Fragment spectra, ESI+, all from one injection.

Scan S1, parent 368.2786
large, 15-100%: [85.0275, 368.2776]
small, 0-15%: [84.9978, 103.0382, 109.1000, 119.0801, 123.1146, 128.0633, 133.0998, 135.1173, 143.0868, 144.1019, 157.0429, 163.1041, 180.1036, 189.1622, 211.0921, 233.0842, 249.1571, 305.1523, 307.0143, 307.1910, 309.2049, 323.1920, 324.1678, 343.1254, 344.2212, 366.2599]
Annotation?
CAR 14:2, C21H37NO4, [M+H]+; acylcarnitine by its class-specific fragments. Double-bond position and branching are not determined. Observed at 7.2 min.
Peak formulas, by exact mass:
  368.2776: precursor
  309.2049: C18H29O4+ (C3H9N lost)
  189.1622: C14H21+
  144.1019: C7H14NO2+
  133.0998: C10H13+
  109.1000: C8H13+
  103.0382: C4H7O3+
  85.0275: C4H5O2+

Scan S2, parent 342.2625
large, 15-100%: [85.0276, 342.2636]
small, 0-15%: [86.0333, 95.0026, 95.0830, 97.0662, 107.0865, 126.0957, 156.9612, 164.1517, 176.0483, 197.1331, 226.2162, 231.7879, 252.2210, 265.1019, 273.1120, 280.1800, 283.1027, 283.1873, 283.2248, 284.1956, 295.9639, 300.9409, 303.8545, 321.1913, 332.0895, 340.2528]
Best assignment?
Composition C19H36NO4+; not identified further. Observed at 6.7 min.
Peak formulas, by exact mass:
  342.2636: precursor
  283.1873: C16H27O4+ (C3H9N lost)
  85.0276: C4H5O2+

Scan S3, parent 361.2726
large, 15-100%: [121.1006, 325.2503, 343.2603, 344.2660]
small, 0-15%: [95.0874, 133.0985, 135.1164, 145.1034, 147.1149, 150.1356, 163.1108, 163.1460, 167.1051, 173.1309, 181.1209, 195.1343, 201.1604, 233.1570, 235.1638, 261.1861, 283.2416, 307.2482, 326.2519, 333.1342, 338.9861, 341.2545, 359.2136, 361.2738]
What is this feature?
Composition C23H37O3+; not identified further. Observed at 7.3 min.
Peak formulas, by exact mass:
  361.2738: precursor
  343.2603: C23H35O2+ (H2O lost)
  325.2503: C23H33O+ (2 H2O lost)
  283.2416: C21H31+ (C2H6O3 lost)
  181.1209: C11H17O2+
  173.1309: C13H17+
  167.1051: C10H15O2+
  163.1460: C12H19+
  163.1108: C11H15O+
  147.1149: C11H15+
  135.1164: C10H15+
  121.1006: C9H13+

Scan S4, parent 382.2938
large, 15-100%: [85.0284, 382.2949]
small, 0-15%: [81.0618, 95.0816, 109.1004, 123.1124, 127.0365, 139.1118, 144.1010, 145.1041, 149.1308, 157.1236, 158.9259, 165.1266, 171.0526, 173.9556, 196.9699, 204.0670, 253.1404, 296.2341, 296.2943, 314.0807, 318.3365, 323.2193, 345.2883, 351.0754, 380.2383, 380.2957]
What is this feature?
[M+H]+ of CAR 15:2, C22H39NO4 (rule-based lipid annotation). Observed at 7.2 min.
Peak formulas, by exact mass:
  382.2949: precursor
  323.2193: C19H31O4+ (C3H9N lost)
  296.2943: C19H38NO+ (C3H2O3 lost)
  296.2341: C21H30N+ (CH10O4 lost)
  253.1404: C14H21O4+
  165.1266: C11H17O+
  149.1308: C11H17+
  144.1010: C7H14NO2+
  139.1118: C9H15O+
  109.1004: C8H13+
  85.0284: C4H5O2+

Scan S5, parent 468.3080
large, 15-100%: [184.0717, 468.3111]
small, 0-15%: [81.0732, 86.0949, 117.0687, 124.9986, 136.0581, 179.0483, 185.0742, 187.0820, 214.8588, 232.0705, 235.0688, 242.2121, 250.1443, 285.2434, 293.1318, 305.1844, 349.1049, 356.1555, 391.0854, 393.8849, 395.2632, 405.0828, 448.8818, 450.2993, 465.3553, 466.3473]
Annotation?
Composition C22H47NO7P+; not identified further. Observed at 7.5 min.
Peak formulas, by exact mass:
  468.3111: precursor
  184.0717: C5H15NO4P+
  124.9986: C2H6O4P+

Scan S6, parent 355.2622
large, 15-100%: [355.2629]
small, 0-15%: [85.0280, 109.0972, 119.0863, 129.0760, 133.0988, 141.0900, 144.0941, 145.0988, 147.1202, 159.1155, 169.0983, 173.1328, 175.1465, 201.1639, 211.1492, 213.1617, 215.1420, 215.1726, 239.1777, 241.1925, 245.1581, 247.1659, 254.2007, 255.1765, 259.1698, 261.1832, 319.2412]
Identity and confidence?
Composition C24H35O2+; not identified further. Possibly formed in the source. Observed at 6.8 min.
Peak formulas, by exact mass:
  355.2629: precursor
  319.2412: C24H31+ (2 H2O lost)
  261.1832: C17H25O2+ (C7H10 lost)
  247.1659: C16H23O2+
  241.1925: C18H25+
  239.1777: C18H23+
  215.1420: C15H19O+
  213.1617: C16H21+
  201.1639: C15H21+
  175.1465: C13H19+
  173.1328: C13H17+
  159.1155: C12H15+
  141.0900: C8H13O2+
  85.0280: C4H5O2+

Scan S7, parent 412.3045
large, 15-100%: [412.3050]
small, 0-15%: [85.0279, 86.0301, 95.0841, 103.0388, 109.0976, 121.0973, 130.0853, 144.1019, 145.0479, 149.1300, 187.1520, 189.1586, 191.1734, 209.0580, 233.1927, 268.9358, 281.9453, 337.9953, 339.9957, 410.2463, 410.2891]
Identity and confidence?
Level 3: CAR 16:2;O | C23H41NO5 | [M+H]+. Observed at 7.0 min.
Peak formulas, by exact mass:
  412.3050: precursor
  145.0479: C6H9O4+
  144.1019: C7H14NO2+
  130.0853: C6H12NO2+
  103.0388: C4H7O3+
  95.0841: C7H11+
  85.0279: C4H5O2+

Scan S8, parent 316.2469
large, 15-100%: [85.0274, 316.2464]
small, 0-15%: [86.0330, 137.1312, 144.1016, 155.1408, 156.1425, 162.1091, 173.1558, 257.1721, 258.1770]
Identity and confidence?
acylcarnitine; CAR 10:0; C17H33NO4; [M+H]+. Observed at 6.3 min.
Peak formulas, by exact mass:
  316.2464: precursor
  257.1721: C14H25O4+ (C3H9N lost)
  155.1408: C10H19O+
  85.0274: C4H5O2+

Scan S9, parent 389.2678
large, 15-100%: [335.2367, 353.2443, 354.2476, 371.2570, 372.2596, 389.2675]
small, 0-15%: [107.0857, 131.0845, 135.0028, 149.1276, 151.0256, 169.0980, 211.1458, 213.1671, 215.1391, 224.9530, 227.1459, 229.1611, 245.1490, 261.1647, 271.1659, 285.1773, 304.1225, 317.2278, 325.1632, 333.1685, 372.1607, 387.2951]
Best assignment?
Composition C24H37O4+; not identified further. Observed at 6.4 min.
Possible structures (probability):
  25% 3,12-Diketocholanic acid, CC(CCC(=O)O)C1CCC2C3CCC4CC(=O)CCC4(C)C3CC(=O)C12C as [M+H]+
  6% 7-Ketodeoxycholic acid, CC(CCC(=O)O)C1CCC2C3C(=O)CC4CC(O)CCC4(C)C3CC(O)C12C as [M+H-H2O]+
  5% 3,7-Diketocholanic acid, CC(CCC(=O)O)C1CCC2C3C(=O)CC4CC(=O)CCC4(C)C3CCC12C as [M+H]+
  64% none of these
Peak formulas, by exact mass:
  389.2675: precursor
  371.2570: C24H35O3+ (H2O lost)
  353.2443: C24H33O2+ (2 H2O lost)
  335.2367: C24H31O+ (3 H2O lost)
  271.1659: C18H23O2+
  211.1458: C16H19+
  131.0845: C10H11+
  107.0857: C8H11+

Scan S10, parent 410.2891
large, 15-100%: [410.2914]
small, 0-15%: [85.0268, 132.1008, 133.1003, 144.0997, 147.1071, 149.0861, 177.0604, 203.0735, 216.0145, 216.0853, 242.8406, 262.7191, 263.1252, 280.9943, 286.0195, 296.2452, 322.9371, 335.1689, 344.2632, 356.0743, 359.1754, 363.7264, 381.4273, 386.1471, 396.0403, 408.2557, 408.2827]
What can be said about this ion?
Lipid: CAR 16:3;O (C23H39NO5, [M+H]+). Observed at 6.7 min.
Peak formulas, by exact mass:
  410.2914: precursor
  216.0853: C9H14NO5+
  144.0997: C7H14NO2+
  133.1003: C10H13+
  132.1008: C6H14NO2+
  85.0268: C4H5O2+

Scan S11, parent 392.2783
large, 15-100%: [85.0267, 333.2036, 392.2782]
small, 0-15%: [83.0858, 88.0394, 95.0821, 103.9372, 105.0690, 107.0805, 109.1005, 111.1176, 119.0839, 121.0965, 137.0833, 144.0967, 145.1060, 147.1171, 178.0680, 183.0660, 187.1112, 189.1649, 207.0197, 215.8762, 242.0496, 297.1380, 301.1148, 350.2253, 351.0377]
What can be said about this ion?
Composition C21H39NNaO4+; not identified further. This ion alone may not settle the call. Observed at 7.5 min.
Peak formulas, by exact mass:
  392.2782: precursor
  350.2253: C18H33NNaO4+ (C3H6 lost)
  333.2036: C18H30NaO4+ (C3H9N lost)
  187.1112: C13H15O+
  147.1171: C11H15+
  119.0839: C9H11+
  109.1005: C8H13+
  105.0690: C8H9+
  88.0394: C3H6NO2+
  83.0858: C6H11+

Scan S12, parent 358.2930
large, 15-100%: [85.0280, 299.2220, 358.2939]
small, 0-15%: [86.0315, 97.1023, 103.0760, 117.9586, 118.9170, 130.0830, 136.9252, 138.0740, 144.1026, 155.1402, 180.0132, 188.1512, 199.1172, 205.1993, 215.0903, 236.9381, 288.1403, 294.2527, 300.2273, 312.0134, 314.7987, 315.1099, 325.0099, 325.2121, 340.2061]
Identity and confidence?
Fragments are those of a acylcarnitine. Mass fits CAR 13:0, C20H39NO4, as [M+H]+. Observed at 7.5 min.
Peak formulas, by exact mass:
  358.2939: precursor
  299.2220: C17H31O4+ (C3H9N lost)
  138.0740: C4H12NO4+
  103.0760: C5H11O2+
  85.0280: C4H5O2+

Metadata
Organism or sample type: Mus musculus
Instrument: maXis
Health: autism spectrum disorder model
Study: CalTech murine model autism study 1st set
